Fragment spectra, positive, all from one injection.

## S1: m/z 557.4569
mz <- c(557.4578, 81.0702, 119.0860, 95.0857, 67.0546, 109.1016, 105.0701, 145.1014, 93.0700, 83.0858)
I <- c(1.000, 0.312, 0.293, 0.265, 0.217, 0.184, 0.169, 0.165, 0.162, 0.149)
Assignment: Ion formula probably C36H61O4+. tR 6.3 min.
Peak formulas, by exact mass: m/z 557.4578 precursor | m/z 145.1014 C11H13+ | m/z 119.0860 C9H11+ | m/z 109.1016 C8H13+ | m/z 105.0701 C8H9+ | m/z 95.0857 C7H11+ | m/z 93.0700 C7H9+ | m/z 83.0858 C6H11+ | m/z 81.0702 C6H9+ | m/z 67.0546 C5H7+

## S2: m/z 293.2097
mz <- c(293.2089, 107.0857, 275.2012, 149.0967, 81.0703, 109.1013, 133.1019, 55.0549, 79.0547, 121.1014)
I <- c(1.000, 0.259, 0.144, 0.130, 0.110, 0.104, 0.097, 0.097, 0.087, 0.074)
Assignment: [M+H]+ of C18H28O3. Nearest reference: FA 18:4;O; the fit is partial. The places of the oxygens and of any double bond are not determined. tR 6.3 min.
Peak formulas, by exact mass: m/z 293.2089 precursor | m/z 275.2012 C18H27O2+ (H2O lost) | m/z 149.0967 C10H13O+ | m/z 133.1019 C10H13+ | m/z 121.1014 C9H13+ | m/z 109.1013 C8H13+ | m/z 107.0857 C8H11+ | m/z 81.0703 C6H9+ | m/z 79.0547 C6H7+ | m/z 55.0549 C4H7+

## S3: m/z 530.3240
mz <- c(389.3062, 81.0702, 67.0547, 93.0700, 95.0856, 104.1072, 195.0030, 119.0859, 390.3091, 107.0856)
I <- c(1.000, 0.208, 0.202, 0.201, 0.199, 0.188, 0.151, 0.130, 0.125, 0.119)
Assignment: Ion formula C27H49NO7P+; adduct and structure open. Likely class: Glycerophospholipids. tR 6.4 min.
Peak formulas, by exact mass: m/z 389.3062 C25H41O3+ | m/z 119.0859 C9H11+ | m/z 107.0856 C8H11+ | m/z 104.1072 C5H14NO+ | m/z 95.0856 C7H11+ | m/z 93.0700 C7H9+ | m/z 81.0702 C6H9+ | m/z 67.0547 C5H7+

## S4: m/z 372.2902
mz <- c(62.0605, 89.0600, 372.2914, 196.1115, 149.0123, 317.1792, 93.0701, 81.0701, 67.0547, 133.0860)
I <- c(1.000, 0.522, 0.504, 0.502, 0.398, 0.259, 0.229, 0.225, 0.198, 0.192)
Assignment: NAE 22:6, C24H37NO2, [M+H]+; N-acylethanolamine by its class-specific fragments. Double-bond position and branching are not determined. tR 6.9 min.
Peak formulas, by exact mass: m/z 372.2914 precursor | m/z 196.1115 C14H14N+ | m/z 93.0701 C7H9+ | m/z 81.0701 C6H9+ | m/z 67.0547 C5H7+ | m/z 62.0605 C2H8NO+

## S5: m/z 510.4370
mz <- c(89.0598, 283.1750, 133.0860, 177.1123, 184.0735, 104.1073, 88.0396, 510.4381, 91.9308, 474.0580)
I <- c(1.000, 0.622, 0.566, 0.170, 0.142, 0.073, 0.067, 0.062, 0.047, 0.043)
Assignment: C27H60NO7+; most likely C27H56O7 as [M+NH4]+. No structure assigned. tR 7.3 min.
Structure candidates for C27H56O7 [M+NH4]+, most likely first: CCCCCCCCCCCCCCCOCCOCCOCCOCCOCCOCCO (36%) | CCCCCCCCCCCCCC(C)OCCOCCOCCOCCOCCOCCO (in silico) (7%) | none of these (57%)
Peak formulas, by exact mass: m/z 510.4381 precursor | m/z 283.1750 C12H27O7+

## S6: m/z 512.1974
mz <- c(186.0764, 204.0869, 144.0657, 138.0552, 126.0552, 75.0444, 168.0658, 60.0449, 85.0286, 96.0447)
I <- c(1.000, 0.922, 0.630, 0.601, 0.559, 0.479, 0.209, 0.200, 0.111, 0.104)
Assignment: Ion formula C20H34NO14+; adduct and structure open. Likely class: Organooxygen compounds. Possibly formed in the source. tR 8.2 min.
Peak formulas, by exact mass: m/z 204.0869 C8H14NO5+ | m/z 186.0764 C8H12NO4+ | m/z 168.0658 C8H10NO3+ | m/z 144.0657 C6H10NO3+ | m/z 138.0552 C7H8NO2+ | m/z 126.0552 C6H8NO2+ | m/z 96.0447 C5H6NO+ | m/z 85.0286 C4H5O2+ | m/z 75.0444 C3H7O2+ | m/z 60.0449 C2H6NO+

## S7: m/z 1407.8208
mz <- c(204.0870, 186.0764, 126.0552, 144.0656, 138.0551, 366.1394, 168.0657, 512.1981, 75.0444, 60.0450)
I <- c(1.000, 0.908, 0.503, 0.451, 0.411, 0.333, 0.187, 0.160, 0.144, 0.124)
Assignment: C66H123N2O29+; most likely C66H122N2O29 as [M+H]+. No structure assigned. tR 8.2 min.
Peak formulas, by exact mass: m/z 512.1981 C20H34NO14+ | m/z 366.1394 C14H24NO10+ | m/z 204.0870 C8H14NO5+ | m/z 186.0764 C8H12NO4+ | m/z 168.0657 C8H10NO3+ | m/z 144.0656 C6H10NO3+ | m/z 138.0551 C7H8NO2+ | m/z 126.0552 C6H8NO2+ | m/z 75.0444 C3H7O2+ | m/z 60.0450 C2H6NO+

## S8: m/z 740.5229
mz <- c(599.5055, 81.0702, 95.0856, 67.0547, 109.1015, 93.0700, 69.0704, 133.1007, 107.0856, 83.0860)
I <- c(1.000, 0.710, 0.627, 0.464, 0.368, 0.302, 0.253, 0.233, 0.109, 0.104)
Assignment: Ion formula C41H75NO8P+; adduct and structure open. Likely class: Glycerophospholipids. tR 8.6 min.
Peak formulas, by exact mass: m/z 599.5055 C39H67O4+ | m/z 133.1007 C10H13+ | m/z 109.1015 C8H13+ | m/z 107.0856 C8H11+ | m/z 95.0856 C7H11+ | m/z 93.0700 C7H9+ | m/z 83.0860 C6H11+ | m/z 81.0702 C6H9+ | m/z 69.0704 C5H9+ | m/z 67.0547 C5H7+

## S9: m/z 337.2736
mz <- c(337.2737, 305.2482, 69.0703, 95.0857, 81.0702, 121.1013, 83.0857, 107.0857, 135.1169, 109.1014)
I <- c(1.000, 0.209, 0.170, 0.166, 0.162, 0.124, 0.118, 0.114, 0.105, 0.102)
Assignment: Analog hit: FA 18:1;O methyl ester | [M+H-H2O]+ | delta +42.0106 | +C2H2O. Ion formula C21H37O3+. Probably an acetyl group added; the site is not known. The scaffold is a hypothesis. tR 8.8 min.
Peak formulas, by exact mass: m/z 337.2737 precursor | m/z 305.2482 C20H33O2+ (CH4O lost) | m/z 135.1169 C10H15+ | m/z 121.1013 C9H13+ | m/z 109.1014 C8H13+ | m/z 107.0857 C8H11+ | m/z 95.0857 C7H11+ | m/z 83.0857 C6H11+ | m/z 81.0702 C6H9+ | m/z 69.0703 C5H9+

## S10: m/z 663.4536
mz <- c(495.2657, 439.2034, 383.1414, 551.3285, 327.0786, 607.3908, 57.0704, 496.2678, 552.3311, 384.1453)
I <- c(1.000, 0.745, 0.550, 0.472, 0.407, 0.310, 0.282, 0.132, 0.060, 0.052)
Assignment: Ion formula C42H64O4P+; adduct and structure open. tR 10.5 min.
Peak formulas, by exact mass: m/z 607.3908 C38H56O4P+ (C4H8 lost) | m/z 551.3285 C34H48O4P+ | m/z 495.2657 C30H40O4P+ | m/z 439.2034 C26H32O4P+ | m/z 383.1414 C22H24O4P+ | m/z 327.0786 C18H16O4P+ | m/z 57.0704 C4H9+

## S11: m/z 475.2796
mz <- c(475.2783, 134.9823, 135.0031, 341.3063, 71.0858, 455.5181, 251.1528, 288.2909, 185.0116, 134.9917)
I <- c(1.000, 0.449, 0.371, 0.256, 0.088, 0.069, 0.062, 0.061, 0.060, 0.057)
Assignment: C22H45NaO7P+; most likely C22H45O7P as [M+Na]+. No structure assigned. Likely class: Glycerophospholipids. tR 11.8 min.
Structure candidates for C22H45O7P [M+Na]+, most likely first: CCCCCCCCCCCCCCCCCC(=O)OCC(O)COP(=O)(O)OC (46%) | CCCCCCCCCCCCCCCCCC(=O)OC(CO)COP(=O)(O)OC (in silico) (3%) | none of these (51%)
Peak formulas, by exact mass: m/z 475.2783 precursor | m/z 341.3063 C21H41O3+ | m/z 134.9823 CH5NaO4P+ | m/z 71.0858 C5H11+

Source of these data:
Species: Mus musculus
Instrument: Q Exactive
Preparation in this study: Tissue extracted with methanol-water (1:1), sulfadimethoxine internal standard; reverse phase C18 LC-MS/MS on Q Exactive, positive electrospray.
Material: ileum
Extract: methanol-water (1:1)
Method: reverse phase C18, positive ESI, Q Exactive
Study: ABX 3D Mouse Plates 1-16
